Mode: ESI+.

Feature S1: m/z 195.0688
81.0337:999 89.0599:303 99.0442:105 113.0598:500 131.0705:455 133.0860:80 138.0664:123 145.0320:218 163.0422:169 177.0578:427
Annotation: Likely formula C7H14O4S ([M+H]+, ion C7H15O4S+). Confidence 0.90. Retention 1.3 min.
Assigned peaks: 81.0337 C5H5O+ (C2H10O3S lost) | 89.0599 C4H9O2+ (C3H6O2S lost) | 99.0442 C5H7O2+ (C2H8O2S lost) | 113.0598 C6H9O2+ (CH6O2S lost) | 131.0705 C6H11O3+ (CH4OS lost) | 133.0860 C6H13O3+ (CH2OS lost) | 145.0320 C6H9O2S+ (CH6O2 lost) | 163.0422 C6H11O3S+ (CH4O lost) | 177.0578 C7H13O3S+ (H2O lost)

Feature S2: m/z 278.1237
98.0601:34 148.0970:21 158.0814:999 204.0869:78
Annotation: Likely formula C11H19NO7 ([M+H]+, ion C11H20NO7+). Class: Carboxylic acids and derivatives. Confidence 0.97. Retention 2.5 min.
Assigned peaks: 158.0814 C7H12NO3+ (C4H8O4 lost) | 204.0869 C8H14NO5+ (C3H6O2 lost)

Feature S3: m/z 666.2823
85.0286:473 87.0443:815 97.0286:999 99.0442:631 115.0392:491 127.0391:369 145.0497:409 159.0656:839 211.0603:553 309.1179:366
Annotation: Likely formula C25H44O19 ([M+NH4]+, ion C25H48NO19+). Class: Organooxygen compounds. Confidence 0.98. Retention 1.4 min.
Assigned peaks: 85.0286 C4H5O2+ | 87.0443 C4H7O2+ | 97.0286 C5H5O2+ | 99.0442 C5H7O2+ | 115.0392 C5H7O3+ | 127.0391 C6H7O3+ | 145.0497 C6H9O4+ | 159.0656 C7H11O4+ | 211.0603 C10H11O5+ | 309.1179 C12H21O9+

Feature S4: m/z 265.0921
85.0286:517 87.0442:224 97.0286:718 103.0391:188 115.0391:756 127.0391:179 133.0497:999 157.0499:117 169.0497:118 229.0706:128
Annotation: Composition C10H17O8+; not identified further. Confidence 0.99. Retention 0.9 min.
Assigned peaks: 85.0286 C4H5O2+ (C6H12O6 lost) | 87.0442 C4H7O2+ (C6H10O6 lost) | 97.0286 C5H5O2+ (C5H12O6 lost) | 103.0391 C4H7O3+ (C6H10O5 lost) | 115.0391 C5H7O3+ (C5H10O5 lost) | 127.0391 C6H7O3+ (C4H10O5 lost) | 133.0497 C5H9O4+ (C5H8O4 lost) | 157.0499 C7H9O4+ (C3H8O4 lost) | 169.0497 C8H9O4+ (C2H8O4 lost) | 229.0706 C10H13O6+ (2 H2O lost)

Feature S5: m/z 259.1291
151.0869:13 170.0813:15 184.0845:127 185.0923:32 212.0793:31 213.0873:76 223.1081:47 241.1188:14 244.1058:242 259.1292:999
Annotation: Likely formula C11H18N2O5 ([M+H]+, ion C11H19N2O5+). Confidence 1.00. Retention 0.9 min.
Assigned peaks: 151.0869 C8H11N2O+ (C3H8O4 lost) | 170.0813 C8H12NO3+ (C3H7NO2 lost) | 184.0845 C8H12N2O3+• | 185.0923 C8H13N2O3+ (C3H6O2 lost) | 212.0793 C9H12N2O4+• | 213.0873 C9H13N2O4+ (C2H6O lost) | 223.1081 C11H15N2O3+ (2 H2O lost) | 241.1188 C11H17N2O4+ (H2O lost) | 244.1058 C10H16N2O5+• | 259.1292 C11H19N2O5+ precursor
Structure candidates for C11H18N2O5 [M+H]+, most likely first: aplysiapalythine C, CN=C1CC(O)(CO)CC(NCC(=O)O)=C1OC (0.29) | COC1=C(NC=C(O)CO)CC(O)(CO)CC1=N (in silico) (0.06) | something else (0.65)

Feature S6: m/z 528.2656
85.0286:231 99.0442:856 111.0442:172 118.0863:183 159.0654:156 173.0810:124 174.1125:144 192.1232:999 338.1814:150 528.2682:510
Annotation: Likely formula C22H41NO13 ([M+H]+, ion C22H42NO13+). Class: Organooxygen compounds. Confidence 0.93. Retention 1.0 min.
Assigned peaks: 85.0286 C4H5O2+ | 99.0442 C5H7O2+ | 111.0442 C6H7O2+ | 118.0863 C5H12NO2+ | 159.0654 C7H11O4+ | 173.0810 C8H13O4+ | 174.1125 C8H16NO3+ | 192.1232 C8H18NO4+ | 338.1814 C14H28NO8+ (C8H14O5 lost) | 528.2682 C22H42NO13+ precursor

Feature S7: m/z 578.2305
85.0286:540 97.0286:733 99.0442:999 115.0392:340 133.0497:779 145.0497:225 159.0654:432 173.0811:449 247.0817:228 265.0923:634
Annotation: Likely formula C21H36O17 ([M+NH4]+, ion C21H40NO17+). Class: Organooxygen compounds. Confidence 0.95. Retention 1.0 min.
Assigned peaks: 85.0286 C4H5O2+ | 97.0286 C5H5O2+ | 99.0442 C5H7O2+ | 115.0392 C5H7O3+ | 133.0497 C5H9O4+ | 145.0497 C6H9O4+ | 159.0654 C7H11O4+ | 173.0811 C8H13O4+ | 247.0817 C10H15O7+ | 265.0923 C10H17O8+

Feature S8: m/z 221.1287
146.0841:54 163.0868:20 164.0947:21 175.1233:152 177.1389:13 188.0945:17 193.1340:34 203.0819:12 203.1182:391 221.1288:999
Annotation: Likely formula C12H16N2O2 ([M+H]+, ion C12H17N2O2+). Confidence 0.76. Retention 2.4 min.
Assigned peaks: 146.0841 C9H10N2+• | 163.0868 C9H11N2O+ (C3H6O lost) | 175.1233 C11H15N2+ (CH2O2 lost) | 193.1340 C11H17N2O+ (CO lost) | 203.1182 C12H15N2O+ (H2O lost) | 221.1288 C12H17N2O2+ precursor

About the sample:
Instrument: Q Exactive
Study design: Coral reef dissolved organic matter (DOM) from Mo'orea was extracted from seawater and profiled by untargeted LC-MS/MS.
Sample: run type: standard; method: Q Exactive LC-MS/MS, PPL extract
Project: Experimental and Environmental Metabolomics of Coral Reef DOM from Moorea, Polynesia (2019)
